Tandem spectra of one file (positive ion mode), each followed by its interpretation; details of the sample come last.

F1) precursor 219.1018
219.1015:100[precursor] 201.0907:29[C13H13O2+ loss of H2O] 189.0909:67[C12H13O2+ loss of CH2O] 187.0753:26[C12H11O2+ loss of CH4O] 174.0675:34[C11H10O2+•] 159.0804:47[C11H11O+ loss of C2H4O2] 157.0647:17[C11H9O+ loss of C2H6O2] 141.0698:19[C11H9+ loss of C2H6O3] 131.0855:33[C10H11+ loss of C3H4O3] 129.0698:18[C10H9+ loss of C3H6O3]
-> Composition C13H15O3+; not identified further. RT 2.9 min.

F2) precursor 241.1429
241.1413:12[precursor] 223.1326:5[C13H19O3+ loss of H2O] 205.1229:4 165.0913:5[C10H13O2+ loss of C3H8O2] 143.1064:5[C8H15O2+ loss of C5H6O2] 125.0960:30[C8H13O+ loss of C5H8O3] 123.0806:4 107.0854:32[C8H11+ loss of C5H10O4] 99.0439:100[C5H7O2+ loss of C8H14O2] 95.0492:4[C6H7O+ loss of C7H14O3]
-> Ion C13H21O4+, likely [M+H]+ of C13H20O4; structure open. RT 2.8 min.
Chance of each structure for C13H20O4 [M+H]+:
- 6,6-dimethylundecane-2,5,7,10-tetrone, CC(=O)CCC(=O)C(C)(C)C(=O)CCC(C)=O (in silico) 0.13
- tridecane-2,5,9,12-tetrone, CC(=O)CCC(=O)CCCC(=O)CCC(C)=O 0.08
- CC12CCC3(OO1)C(C)(C)CCC(=O)C3(C)O2 0.03
- something else 0.76

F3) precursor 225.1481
225.1478:25[precursor] 207.1373:31[C13H19O2+ loss of H2O] 149.0961:25[C10H13O+ loss of C3H8O2] 139.0751:100[C8H11O2+ loss of C5H10O] 123.0802:38[C8H11O+ loss of C5H10O2] 121.1010:27[C9H13+ loss of C4H8O3] 111.0803:28[C7H11O+ loss of C6H10O2] 99.0439:39[C5H7O2+ loss of C8H14O] 97.0646:27[C6H9O+ loss of C7H12O2] 95.0489:33[C6H7O+ loss of C7H14O2]
-> Composition C13H21O3+; not identified further. RT 2.5 min.

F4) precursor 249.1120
249.1120:100[precursor] 231.1014:10[C14H15O3+ loss of H2O] 204.0780:15[C12H12O3+•] 189.0908:13[C12H13O2+ loss of C2H4O2] 187.0752:24[C12H11O2+ loss of C2H6O2] 171.0802:8[C12H11O+ loss of C2H6O3] 161.0960:10[C11H13O+ loss of C3H4O3] 159.0804:34[C11H11O+ loss of C3H6O3] 131.0854:17[C10H11+ loss of C4H6O4] 129.0697:11[C10H9+ loss of C4H8O4]
-> Composition C14H17O4+; not identified further. RT 2.9 min.

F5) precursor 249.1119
249.1118:100[precursor] 231.1016:11[C14H15O3+ loss of H2O] 204.0780:15[C12H12O3+•] 189.1273:16 189.0911:13[C12H13O2+ loss of C2H4O2] 187.0752:24[C12H11O2+ loss of C2H6O2] 161.0960:12[C11H13O+ loss of C3H4O3] 159.0804:34[C11H11O+ loss of C3H6O3] 131.0855:21[C10H11+ loss of C4H6O4] 129.0696:12[C10H9+ loss of C4H8O4]
-> Composition C14H17O4+; not identified further. RT 2.8 min.

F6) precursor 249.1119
249.1120:100[precursor] 231.1015:10[C14H15O3+ loss of H2O] 204.0780:15[C12H12O3+•] 189.0907:13[C12H13O2+ loss of C2H4O2] 187.0751:25[C12H11O2+ loss of C2H6O2] 171.0802:8[C12H11O+ loss of C2H6O3] 161.0959:10[C11H13O+ loss of C3H4O3] 159.0804:34[C11H11O+ loss of C3H6O3] 131.0854:17[C10H11+ loss of C4H6O4] 129.0697:12[C10H9+ loss of C4H8O4]
-> Composition C14H17O4+; not identified further. RT 2.7 min.

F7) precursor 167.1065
167.1065:87[precursor] 149.0960:100[C10H13O+ loss of H2O] 125.0959:9[C8H13O+ loss of C2H2O] 121.1010:30[C9H13+ loss of CH2O2] 109.0647:53[C7H9O+ loss of C3H6O] 107.0854:89[C8H11+ loss of C2H4O2] 93.0698:12[C7H9+ loss of C3H6O2] 84.9597:10 81.0700:14[C6H9+ loss of C4H6O2] 79.0544:9[C6H7+ loss of C4H8O2]
-> Composition C10H15O2+; not identified further. RT 2.6 min.

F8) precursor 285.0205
285.0207:12[precursor] 267.1703:4 156.0113:100[C6H6NO2S+ (piece *S(=O)(=O)c1ccc(N)cc1)] 130.0166:4[C4H5ClN3+ (piece *Nc1ccc(Cl)nn1)] 110.0600:5[C6H8NO+ loss of C4H2ClN3OS] 108.0443:52[C6H6NO+ loss of C4H4ClN3OS] 92.0494:22[C6H6N+ (piece *c1ccc(N)cc1)]
-> Neutral formula C10H9ClN4O2S ([M+H]+); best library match Sulfachloropyridazine, SMILES Nc1ccc(S(=O)(=O)Nc2ccc(Cl)nn2)cc1. Compound class: Benzenoids / Benzene and substituted derivatives. RT 2.8 min.

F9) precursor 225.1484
225.1468:41[precursor] 217.0750:29 207.1379:84[C13H19O2+ loss of H2O] 207.0656:31 167.1066:37[C10H15O2+ loss of C3H6O] 149.0960:55[C10H13O+ loss of C3H8O2] 123.0804:82[C8H11O+ loss of C5H10O2] 107.0854:32[C8H11+ loss of C5H10O3] 99.0440:54[C5H7O2+ loss of C8H14O] 95.0855:100[C7H11+ loss of C6H10O3]
-> Ion C13H21O3+, likely [M+H]+ of C13H20O3; structure open. RT 2.4 min.

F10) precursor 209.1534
209.1535:72[precursor] 151.1117:84[C10H15O+ loss of C3H6O] 149.0959:39[C10H13O+ loss of C3H8O] 149.0597:41 133.1011:47[C10H13+ loss of C3H8O2] 123.0803:100[C8H11O+ loss of C5H10O] 121.0647:44[C8H9O+ loss of C5H12O] 107.0854:39[C8H11+ loss of C5H10O2] 99.0440:44[C5H7O2+ loss of C8H14] 93.0698:40[C7H9+ loss of C6H12O2]
-> Composition C13H21O2+; not identified further. RT 2.7 min.

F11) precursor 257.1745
199.0967:19[C10H15O4+ loss of C4H10] 137.0954:13[C9H13O+ loss of C5H12O3] 127.0749:13[C7H11O2+ loss of C7H14O2] 123.0802:14[C8H11O+ loss of C6H14O3] 121.1009:16[C9H13+ loss of C5H12O4] 111.0803:100[C7H11O+ loss of C7H14O3] 99.0804:18[C6H11O+ loss of C8H14O3] 99.0443:17[C5H7O2+ loss of C9H18O2] 95.0853:16[C7H11+ loss of C7H14O4] 95.0490:15[C6H7O+ loss of C8H18O3]
-> Composition C14H25O4+; not identified further. RT 2.6 min.

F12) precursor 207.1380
207.1378:100[precursor] 189.1272:19[C13H17O+ loss of H2O] 189.0907:20 161.0960:29[C11H13O+ loss of C2H6O] 149.0961:71[C10H13O+ loss of C3H6O] 147.1168:24[C11H15+ loss of C2H4O2] 147.0804:26[C10H11O+ loss of C3H8O] 119.0855:19[C9H11+ loss of C4H8O2] 109.0648:16[C7H9O+ loss of C6H10O] 105.0699:15[C8H9+ loss of C5H10O2]
-> Composition C13H19O2+; not identified further. RT 2.8 min.

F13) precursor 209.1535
209.1535:28[precursor] 151.1117:100[C10H15O+ loss of C3H6O] 149.0960:25[C10H13O+ loss of C3H8O] 133.1010:31[C10H13+ loss of C3H8O2] 131.0854:19[C10H11+ loss of C3H10O2] 123.0805:20[C8H11O+ loss of C5H10O] 119.0855:25[C9H11+ loss of C4H10O2] 109.0647:23[C7H9O+ loss of C6H12O] 107.0854:20[C8H11+ loss of C5H10O2] 85.0649:18[C5H9O+ loss of C8H12O]
-> Composition C13H21O2+; not identified further. RT 2.4 min.

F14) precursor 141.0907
141.0908:23[precursor] 123.0803:55[C8H11O+ loss of H2O] 105.0698:15[C8H9+ loss of 2 H2O] 99.0802:3 97.0647:10[C6H9O+ loss of C2H4O] 95.0855:100[C7H11+ loss of CH2O2] 95.0491:7[C6H7O+ loss of C2H6O] 93.0698:3[C7H9+ loss of CH4O2] 81.0700:68[C6H9+ loss of C2H4O2] 79.0544:28[C6H7+ loss of C2H6O2]
-> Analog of Terrein (CC=CC1=CC(=O)C(O)C1O); mass difference -13.9793, +H2 -O. That gives C8H12O2 ([M+H]+). Suggests a carbonyl reduced to CH2. RT 2.4 min.

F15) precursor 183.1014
183.1017:76[precursor] 165.0909:72[C10H13O2+ loss of H2O] 147.0805:35[C10H11O+ loss of 2 H2O] 137.0959:43[C9H13O+ loss of CH2O2] 123.0803:88[C8H11O+ loss of C2H4O2] 123.0440:33[C7H7O2+ loss of C3H8O] 119.0854:44[C9H11+ loss of CH2O2 + H2O] 99.0440:96[C5H7O2+ loss of C5H8O] 95.0854:100[C7H11+ loss of C3H4O3] 95.0490:57[C6H7O+ loss of C4H8O2]
-> Composition C10H15O3+; not identified further. RT 2.5 min.

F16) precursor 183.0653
183.0655:12[precursor] 165.0905:7 155.0701:34[C8H11O3+ loss of CO] 155.0339:18[C7H7O4+ loss of C2H4] 140.0466:26[C7H8O3+•] 127.0390:12[C6H7O3+ loss of C3H4O] 123.0801:9 123.0440:100[C7H7O2+ loss of C2H4O2] 99.0439:10[C5H7O2+ loss of C4H4O2] 95.0491:81[C6H7O+ loss of C3H4O3]
-> Ion C9H11O4+, likely [M+H]+ of C9H10O4; structure open. RT 2.7 min.
Chance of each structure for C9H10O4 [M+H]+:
- Syringaldehyde, COc1cc(C=O)cc(OC)c1O 0.28
- 5-hydroxy-2,4-dimethoxybenzaldehyde, COc1cc(OC)c(C=O)cc1O 0.03
- 4-hydroxy-2,5-dimethoxybenzaldehyde, COc1cc(C=O)c(OC)cc1O 0.03
- something else 0.66

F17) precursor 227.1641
209.1536:50[C13H21O2+ loss of H2O] 191.1427:27[C13H19O+ loss of 2 H2O] 169.1220:19[C10H17O2+ loss of C3H6O] 151.1117:99[C10H15O+ loss of C3H8O2] 125.0960:100[C8H13O+ loss of C5H10O2] 123.0803:29[C8H11O+ loss of C5H12O2] 109.1011:50[C8H13+ loss of C5H10O3] 107.0854:21[C8H11+ loss of C5H12O3] 99.0803:31[C6H11O+ loss of C7H12O2] 97.1011:26[C7H13+ loss of C6H10O3]
-> Ion C13H23O3+, likely [M+H]+ of C13H22O3; structure open. RT 2.9 min.
Chance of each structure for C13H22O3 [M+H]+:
- 6,6-dimethyl-2,5,10-undecanetrione, CC(=O)CCCC(C)(C)C(=O)CCC(C)=O 0.19
- something else 0.81

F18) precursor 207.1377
207.1378:100[precursor] 189.1271:22[C13H17O+ loss of H2O] 165.1272:12[C11H17O+ loss of C2H2O] 161.1324:16[C12H17+ loss of CH2O2] 149.0960:60[C10H13O+ loss of C3H6O] 147.1166:13[C11H15+ loss of C2H4O2] 123.0803:42[C8H11O+ loss of C5H8O] 119.0854:15[C9H11+ loss of C4H8O2] 107.0854:13[C8H11+ loss of C5H8O2] 95.0854:55[C7H11+ loss of C6H8O2]
-> Composition C13H19O2+; not identified further. RT 2.4 min.

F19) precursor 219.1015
219.1015:100[precursor] 201.0908:38[C13H13O2+ loss of H2O] 189.0908:96[C12H13O2+ loss of CH2O] 186.0674:13[C12H10O2+•] 174.0674:45[C11H10O2+•] 159.0804:26[C11H11O+ loss of C2H4O2] 157.0648:14[C11H9O+ loss of C2H6O2] 141.0696:15[C11H9+ loss of C2H6O3] 131.0855:24[C10H11+ loss of C3H4O3] 129.0697:15[C10H9+ loss of C3H6O3]
-> Composition C13H15O3+; not identified further. RT 3.0 min.

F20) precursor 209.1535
209.1534:71[precursor] 191.1428:30[C13H19O+ loss of H2O] 173.1324:18[C13H17+ loss of 2 H2O] 151.1117:100[C10H15O+ loss of C3H6O] 149.1324:17[C11H17+ loss of C2H4O2] 133.1011:22[C10H13+ loss of C3H8O2] 123.0803:69[C8H11O+ loss of C5H10O] 121.1011:14[C9H13+ loss of C4H8O2] 107.0854:14[C8H11+ loss of C5H10O2] 99.0440:17[C5H7O2+ loss of C8H14]
-> Composition C13H21O2+; not identified further. RT 2.9 min.

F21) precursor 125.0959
125.0960:100[precursor] 109.0646:4[C7H9O+ loss of CH4] 107.0854:70[C8H11+ loss of H2O] 105.0698:5 97.0647:10[C6H9O+ loss of C2H4] 91.0542:7[C7H7+ loss of CH6O] 83.0857:3[C6H11+ loss of C2H2O] 83.0492:55[C5H7O+ loss of C3H6] 81.0700:12[C6H9+ loss of C2H4O] 79.0544:11[C6H7+ loss of C2H6O]
-> Composition C8H13O+; not identified further. Class: Organooxygen compounds. RT 2.5 min.

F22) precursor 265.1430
265.1428:100[precursor] 193.0858:51[C11H13O3+ loss of C4H8O] 187.1116:21[C13H15O+ loss of C2H6O3] 175.0752:48[C11H11O2+ loss of C4H10O2] 159.1167:26[C12H15+ loss of C3H6O4] 159.0804:25[C11H11O+ loss of C4H10O3] 147.0803:36[C10H11O+ loss of C5H10O3] 119.0855:19[C9H11+ loss of C6H10O4] 111.0439:46[C6H7O2+ loss of C9H14O2] 105.0698:20[C8H9+ loss of C7H12O4]
-> Composition C15H21O4+; not identified further. RT 2.5 min.

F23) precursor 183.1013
183.1017:65[precursor] 165.0911:35[C10H13O2+ loss of H2O] 155.1063:29[C9H15O2+ loss of CO] 137.0959:21[C9H13O+ loss of CH2O2] 127.0754:24[C7H11O2+ loss of C3H4O] 123.0803:74[C8H11O+ loss of C2H4O2] 123.0439:28[C7H7O2+ loss of C3H8O] 99.0440:100[C5H7O2+ loss of C5H8O] 95.0854:24[C7H11+ loss of C3H4O3] 95.0491:31[C6H7O+ loss of C4H8O2]
-> Composition C10H15O3+; not identified further. RT 2.4 min.

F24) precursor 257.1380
257.1360:27[precursor] 239.1276:7[C13H19O4+ loss of H2O] 239.0921:6 229.0974:8 193.0851:8[C11H13O3+ loss of C2H8O2] 165.0909:36[C10H13O2+ loss of C3H8O3] 137.0595:100[C8H9O2+ loss of C5H12O3] 133.0646:69[C9H9O+ loss of C4H12O4] 105.0698:19[C8H9+ loss of C5H12O5] 99.0440:5[C5H7O2+ loss of C8H14O3]
-> Ion C13H21O5+, likely [M+H]+ of C13H20O5; structure open. RT 2.4 min.
Chance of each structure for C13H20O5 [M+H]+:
- 2-[4-(3-Hydroxypropyl)-2-methoxyphenoxy]-1,3-propanediol, COc1cc(CCCO)ccc1OC(CO)CO 0.17
- something else 0.83

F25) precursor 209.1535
209.1536:32[precursor] 151.1116:53[C10H15O+ loss of C3H6O] 149.1324:28[C11H17+ loss of C2H4O2] 137.0960:85[C9H13O+ loss of C4H8O] 135.0802:31[C9H11O+ loss of C4H10O] 133.1010:100[C10H13+ loss of C3H8O2] 123.0803:47[C8H11O+ loss of C5H10O] 121.1011:32[C9H13+ loss of C4H8O2] 109.0648:24[C7H9O+ loss of C6H12O] 107.0854:36[C8H11+ loss of C5H10O2]
-> Composition C13H21O2+; not identified further. RT 3.0 min.

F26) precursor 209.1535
209.1537:41[precursor] 191.1430:22[C13H19O+ loss of H2O] 151.1117:100[C10H15O+ loss of C3H6O] 149.0961:22[C10H13O+ loss of C3H8O] 135.0804:20[C9H11O+ loss of C4H10O] 133.1009:30[C10H13+ loss of C3H8O2] 123.0803:76[C8H11O+ loss of C5H10O] 109.0648:24[C7H9O+ loss of C6H12O] 99.0440:29[C5H7O2+ loss of C8H14] 95.0855:20[C7H11+ loss of C6H10O2]
-> Composition C13H21O2+; not identified further. RT 2.8 min.

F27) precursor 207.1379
207.1378:100[precursor] 189.1273:11[C13H17O+ loss of H2O] 165.1274:11[C11H17O+ loss of C2H2O] 161.0960:10[C11H13O+ loss of C2H6O] 149.0960:65[C10H13O+ loss of C3H6O] 147.1166:9[C11H15+ loss of C2H4O2] 147.0803:9[C10H11O+ loss of C3H8O] 123.0803:9[C8H11O+ loss of C5H8O] 119.0854:8[C9H11+ loss of C4H8O2] 107.0854:9[C8H11+ loss of C5H8O2]
-> Composition C13H19O2+; not identified further. RT 2.5 min.

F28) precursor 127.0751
127.0751:17[precursor] 109.1011:15 109.0647:9[C7H9O+ loss of H2O] 99.0804:5[C6H11O+ loss of CO] 99.0441:3 85.0648:4 84.9598:2 83.0492:100[C5H7O+ loss of C2H4O] 81.0700:16[C6H9+ loss of CH2O2] 79.0543:4[C6H7+ loss of CH4O2]
-> Composition C7H11O2+; not identified further. RT 2.6 min.

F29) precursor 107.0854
107.0854:100[precursor] 105.0698:43 95.0492:6 92.0620:3 91.0542:99[C7H7+ loss of CH4] 79.0544:69[C6H7+ loss of C2H4]
-> Composition C8H11+; not identified further. RT 2.4 min.

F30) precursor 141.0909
141.0908:40[precursor] 123.0802:44[C8H11O+ loss of H2O] 113.0958:9[C7H13O+ loss of CO] 113.0596:29[C6H9O2+ loss of C2H4] 99.0802:7[C6H11O+ loss of C2H2O] 97.0647:69[C6H9O+ loss of C2H4O] 95.0854:100[C7H11+ loss of CH2O2] 95.0493:7[C6H7O+ loss of C2H6O] 81.0699:36[C6H9+ loss of C2H4O2] 79.0542:7[C6H7+ loss of C2H6O2]
-> Composition C8H13O2+; not identified further. RT 2.6 min.
Chance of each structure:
- 3-(oxan-2-yl)propanoic acid, O=C(O)CCC1CCCCO1 as [M+H-H2O]+ 0.22
- Dimedone, CC1(C)CC(=O)CC(=O)C1 as [M+H]+ 0.10
- 5-(1-hydroxy-2-methylpropyl)oxolan-2-one, CC(C)C(O)C1CCC(=O)O1 as [M+H-H2O]+ 0.06
- something else 0.62

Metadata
Study organism: Homo sapiens
Acquired on: Q Exactive
Extract: ethanol
Material: surface swab
Setting: house
Data set: Homechem LCMS data
Keywords: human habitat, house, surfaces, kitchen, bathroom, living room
